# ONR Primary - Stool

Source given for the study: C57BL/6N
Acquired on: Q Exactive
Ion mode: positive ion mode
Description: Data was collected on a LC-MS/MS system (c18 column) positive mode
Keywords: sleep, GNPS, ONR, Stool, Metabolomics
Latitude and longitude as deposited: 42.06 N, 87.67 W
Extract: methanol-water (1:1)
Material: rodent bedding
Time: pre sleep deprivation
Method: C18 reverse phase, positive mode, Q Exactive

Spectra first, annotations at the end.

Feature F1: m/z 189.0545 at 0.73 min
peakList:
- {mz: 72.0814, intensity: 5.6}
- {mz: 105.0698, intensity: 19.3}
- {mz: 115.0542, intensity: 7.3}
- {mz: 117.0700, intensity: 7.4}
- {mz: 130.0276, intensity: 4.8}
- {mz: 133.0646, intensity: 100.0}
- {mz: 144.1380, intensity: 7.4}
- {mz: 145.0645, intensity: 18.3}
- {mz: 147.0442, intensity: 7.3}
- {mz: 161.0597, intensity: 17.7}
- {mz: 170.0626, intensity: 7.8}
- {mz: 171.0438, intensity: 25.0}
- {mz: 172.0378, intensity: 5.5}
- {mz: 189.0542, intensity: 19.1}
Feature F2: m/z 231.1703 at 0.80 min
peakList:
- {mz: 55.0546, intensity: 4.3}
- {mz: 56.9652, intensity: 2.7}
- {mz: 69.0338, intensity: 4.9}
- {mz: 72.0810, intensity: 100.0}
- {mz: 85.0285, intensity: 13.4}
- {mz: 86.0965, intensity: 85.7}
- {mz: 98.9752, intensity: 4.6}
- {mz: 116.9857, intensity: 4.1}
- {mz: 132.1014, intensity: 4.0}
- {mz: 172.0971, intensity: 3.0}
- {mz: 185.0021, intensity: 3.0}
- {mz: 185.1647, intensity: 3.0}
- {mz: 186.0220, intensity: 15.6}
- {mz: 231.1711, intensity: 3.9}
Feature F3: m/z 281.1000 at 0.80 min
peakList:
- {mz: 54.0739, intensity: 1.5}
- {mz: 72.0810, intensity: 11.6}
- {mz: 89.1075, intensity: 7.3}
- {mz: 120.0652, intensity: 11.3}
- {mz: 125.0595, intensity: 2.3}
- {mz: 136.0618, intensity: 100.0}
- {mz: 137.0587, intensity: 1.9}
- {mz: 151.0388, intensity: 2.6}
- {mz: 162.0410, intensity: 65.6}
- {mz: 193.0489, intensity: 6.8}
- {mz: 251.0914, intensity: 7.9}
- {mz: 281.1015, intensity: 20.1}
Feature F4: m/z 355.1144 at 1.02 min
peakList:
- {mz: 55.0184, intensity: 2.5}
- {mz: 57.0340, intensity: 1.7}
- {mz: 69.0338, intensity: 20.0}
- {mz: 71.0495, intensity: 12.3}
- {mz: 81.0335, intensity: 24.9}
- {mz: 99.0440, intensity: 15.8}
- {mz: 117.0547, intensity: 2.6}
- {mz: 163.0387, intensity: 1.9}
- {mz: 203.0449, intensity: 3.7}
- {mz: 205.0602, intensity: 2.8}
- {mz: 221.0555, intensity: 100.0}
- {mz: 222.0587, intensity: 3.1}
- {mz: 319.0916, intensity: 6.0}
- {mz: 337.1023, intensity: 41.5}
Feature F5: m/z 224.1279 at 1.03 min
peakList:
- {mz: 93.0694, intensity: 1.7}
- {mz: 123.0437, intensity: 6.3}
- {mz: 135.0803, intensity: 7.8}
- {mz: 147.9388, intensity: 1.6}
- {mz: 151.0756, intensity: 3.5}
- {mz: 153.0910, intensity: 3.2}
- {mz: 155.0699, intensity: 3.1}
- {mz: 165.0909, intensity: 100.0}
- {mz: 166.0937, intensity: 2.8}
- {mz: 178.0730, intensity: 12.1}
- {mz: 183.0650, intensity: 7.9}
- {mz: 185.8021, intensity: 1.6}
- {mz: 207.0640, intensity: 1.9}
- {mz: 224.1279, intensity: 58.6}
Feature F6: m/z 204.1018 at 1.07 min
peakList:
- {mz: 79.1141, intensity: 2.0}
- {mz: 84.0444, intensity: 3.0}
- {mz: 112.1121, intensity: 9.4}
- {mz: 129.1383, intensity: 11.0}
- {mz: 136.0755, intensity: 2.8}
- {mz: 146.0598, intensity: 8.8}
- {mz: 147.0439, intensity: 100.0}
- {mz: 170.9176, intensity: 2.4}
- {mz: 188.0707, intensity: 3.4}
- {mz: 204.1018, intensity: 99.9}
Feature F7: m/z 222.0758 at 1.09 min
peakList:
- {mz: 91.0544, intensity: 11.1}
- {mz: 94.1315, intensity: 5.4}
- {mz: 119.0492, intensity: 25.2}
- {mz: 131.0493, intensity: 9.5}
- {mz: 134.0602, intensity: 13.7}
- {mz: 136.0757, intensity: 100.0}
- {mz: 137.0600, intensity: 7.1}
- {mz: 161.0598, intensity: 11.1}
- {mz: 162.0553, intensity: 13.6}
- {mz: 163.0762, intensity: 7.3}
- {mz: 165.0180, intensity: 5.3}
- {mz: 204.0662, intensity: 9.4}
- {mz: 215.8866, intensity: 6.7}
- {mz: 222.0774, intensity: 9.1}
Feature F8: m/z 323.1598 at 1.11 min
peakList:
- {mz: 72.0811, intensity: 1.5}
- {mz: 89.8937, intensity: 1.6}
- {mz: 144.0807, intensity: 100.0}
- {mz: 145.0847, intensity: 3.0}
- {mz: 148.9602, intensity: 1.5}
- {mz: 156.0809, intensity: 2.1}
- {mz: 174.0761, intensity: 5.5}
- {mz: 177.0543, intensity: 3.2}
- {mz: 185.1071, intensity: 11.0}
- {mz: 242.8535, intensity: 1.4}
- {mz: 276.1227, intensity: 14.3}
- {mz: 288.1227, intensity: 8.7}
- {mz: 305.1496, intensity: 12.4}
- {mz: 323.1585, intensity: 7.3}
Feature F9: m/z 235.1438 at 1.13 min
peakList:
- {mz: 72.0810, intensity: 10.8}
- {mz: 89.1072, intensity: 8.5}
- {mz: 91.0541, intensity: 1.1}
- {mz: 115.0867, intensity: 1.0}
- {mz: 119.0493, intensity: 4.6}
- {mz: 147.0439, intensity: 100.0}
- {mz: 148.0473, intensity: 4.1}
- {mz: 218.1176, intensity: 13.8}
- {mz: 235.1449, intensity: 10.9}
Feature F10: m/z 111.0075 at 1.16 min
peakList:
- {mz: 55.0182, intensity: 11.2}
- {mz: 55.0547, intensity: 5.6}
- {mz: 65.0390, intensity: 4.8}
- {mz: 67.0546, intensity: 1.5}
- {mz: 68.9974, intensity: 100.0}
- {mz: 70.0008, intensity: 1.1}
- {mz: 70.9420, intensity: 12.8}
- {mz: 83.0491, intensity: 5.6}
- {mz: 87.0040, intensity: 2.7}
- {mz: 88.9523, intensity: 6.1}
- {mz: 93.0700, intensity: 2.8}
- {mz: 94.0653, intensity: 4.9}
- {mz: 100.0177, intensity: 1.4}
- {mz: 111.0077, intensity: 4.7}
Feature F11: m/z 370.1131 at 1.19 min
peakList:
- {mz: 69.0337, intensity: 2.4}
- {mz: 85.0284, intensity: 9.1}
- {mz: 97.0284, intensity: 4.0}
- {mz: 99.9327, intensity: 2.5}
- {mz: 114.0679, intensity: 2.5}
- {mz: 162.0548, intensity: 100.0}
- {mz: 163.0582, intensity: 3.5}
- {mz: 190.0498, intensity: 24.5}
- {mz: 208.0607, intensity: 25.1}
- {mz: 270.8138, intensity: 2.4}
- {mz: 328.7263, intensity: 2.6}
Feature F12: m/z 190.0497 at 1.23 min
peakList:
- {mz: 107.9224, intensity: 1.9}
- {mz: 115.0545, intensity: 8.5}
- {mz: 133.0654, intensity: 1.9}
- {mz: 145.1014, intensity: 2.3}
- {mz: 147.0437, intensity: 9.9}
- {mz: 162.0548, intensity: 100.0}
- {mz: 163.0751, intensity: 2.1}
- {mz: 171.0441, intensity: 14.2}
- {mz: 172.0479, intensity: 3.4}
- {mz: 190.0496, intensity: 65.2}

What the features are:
F1 (189.0545): Composition C11H9O3+; not identified further.
Peaks: 189.0542 = C11H9O3+ precursor; 171.0438 = C11H7O2+ (H2O lost); 161.0597 = C10H9O2+ (CO lost); 147.0442 = C9H7O2+ (C2H2O lost); 145.0645 = C10H9O+ (CO2 lost); 133.0646 = C9H9O+ (C2O2 lost); 117.0700 = C9H9+ (C2O3 lost); 115.0542 = C9H7+ (C2H2O3 lost); 105.0698 = C8H9+ (C3O3 lost)
F2 (231.1703): [M+H]+ of C11H22N2O3. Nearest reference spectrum ValylIsoleucine, CCC(C)C(NC(=O)C(N)C(C)C)C(=O)O; the fit is partial, so an isomer is as likely. (Organic acids and derivatives > Carboxylic acids and derivatives).
Peaks: 231.1711 = C11H23N2O3+ precursor; 185.1647 = C10H21N2O+ (CH2O2 lost); 132.1014 = C6H14NO2+ (C5H9NO lost); 86.0965 = C5H12N+; 72.0810 = C4H10N+; 55.0546 = C4H7+
F3 (281.1000): C10H13N6O4+; most likely C10H12N6O4 as [M+H]+. No structure assigned.
Peaks: 281.1015 = C10H13N6O4+ precursor; 162.0410 = C6H4N5O+; 136.0618 = C5H6N5+; 120.0652 = C4H10NO3+; 72.0810 = C4H10N+
Structure candidates for C10H12N6O4 [M+H]+, most likely first: 3-hydroxy-2-(7H-purin-6-ylcarbamoylamino)butanoic acid, CC(O)C(NC(=O)Nc1ncnc2nc[nH]c12)C(=O)O, p=0.38; other, p=0.62
F4 (355.1144): C15H19N2O8+; most likely C15H18N2O8 as [M+H]+. No structure assigned.
Peaks: 337.1023 = C15H17N2O7+ (H2O lost); 319.0916 = C15H15N2O6+ (2 H2O lost); 221.0555 = C10H9N2O4+; 99.0440 = C5H7O2+; 81.0335 = C5H5O+; 71.0495 = C4H7O+; 69.0338 = C4H5O+
F5 (224.1279): Composition C12H18NO3+; not identified further.
Peaks: 224.1279 = C12H18NO3+ precursor; 165.0909 = C10H13O2+ (C2H5NO lost); 135.0803 = C9H11O+ (C3H7NO2 lost); 123.0437 = C7H7O2+
F6 (204.1018): Composition C12H14NO2+; not identified further.
Peaks: 204.1018 = C12H14NO2+ precursor; 147.0439 = C9H7O2+ (C3H7N lost); 146.0598 = C9H8NO+ (C3H6O lost)
F7 (222.0758): Composition C11H12NO4+; not identified further.
Peaks: 222.0774 = C11H12NO4+ precursor; 204.0662 = C11H10NO3+ (H2O lost); 165.0180 = C8H5O4+ (C3H7N lost); 163.0762 = C10H11O2+ (CHNO2 lost); 162.0553 = C9H8NO2+ (C2H4O2 lost); 161.0598 = C10H9O2+ (CH3NO2 lost); 137.0600 = C8H9O2+ (C3H3NO2 lost); 136.0757 = C8H10NO+ (C3H2O3 lost); 134.0602 = C8H8NO+ (C3H4O3 lost); 131.0493 = C9H7O+ (C2H5NO3 lost); 119.0492 = C8H7O+; 91.0544 = C7H7+
F8 (323.1598): C16H23N2O5+; most likely C16H22N2O5 as [M+H]+. No structure assigned.
Peaks: 323.1585 = C16H23N2O5+ precursor; 305.1496 = C16H21N2O4+ (H2O lost); 288.1227 = C16H18NO4+ (H2O + NH3 lost); 276.1227 = C15H18NO4+ (CH5NO lost); 185.1071 = C12H13N2+; 174.0761 = C7H12NO4+; 144.0807 = C10H10N+
Structure candidates for C16H22N2O5 [M+H]+, most likely first: OCC1OC(O)C(NCCc2c[nH]c3ccccc23)C(O)C1O (in silico), p=0.07; NCCc1cn(C2OC(CO)C(O)C(O)C2O)c2ccccc12, p=0.06; OCC1OC(NCCc2c[nH]c3ccccc23)C(O)C(O)C1O (in silico), p=0.03; other, p=0.84
F9 (235.1438): Tentative: Coumaroyl putrescin (C13H18N2O2, [M+H]+), NCCCCNC(=O)C=Cc1ccc(O)cc1, or a close isomer. Belongs to Phenylpropanoids and polyketides > Cinnamic acids and derivatives.
Peaks: 235.1449 = C13H19N2O2+ precursor; 218.1176 = C13H16NO2+ (NH3 lost); 147.0439 = C9H7O2+ (C4H12N2 lost); 119.0493 = C8H7O+; 91.0541 = C7H7+; 89.1072 = C4H13N2+
F10 (111.0075): Composition C5H3O3+; not identified further. Possibly formed in the source.
Peaks: 111.0077 = C5H3O3+ precursor; 68.9974 = C3HO2+ (C2H2O lost); 55.0182 = C3H3O+ (C2O2 lost)
F11 (370.1131): Composition C16H20NO9+; not identified further.
Peaks: 208.0607 = C10H10NO4+; 190.0498 = C10H8NO3+; 162.0548 = C9H8NO2+; 85.0284 = C4H5O2+
F12 (190.0497): Composition C10H8NO3+; not identified further. Possibly formed in the source.
Peaks: 190.0496 = C10H8NO3+ precursor; 162.0548 = C9H8NO2+ (CO lost); 147.0437 = C9H7O2+ (HNCO lost); 115.0545 = C9H7+ (CHNO3 lost)
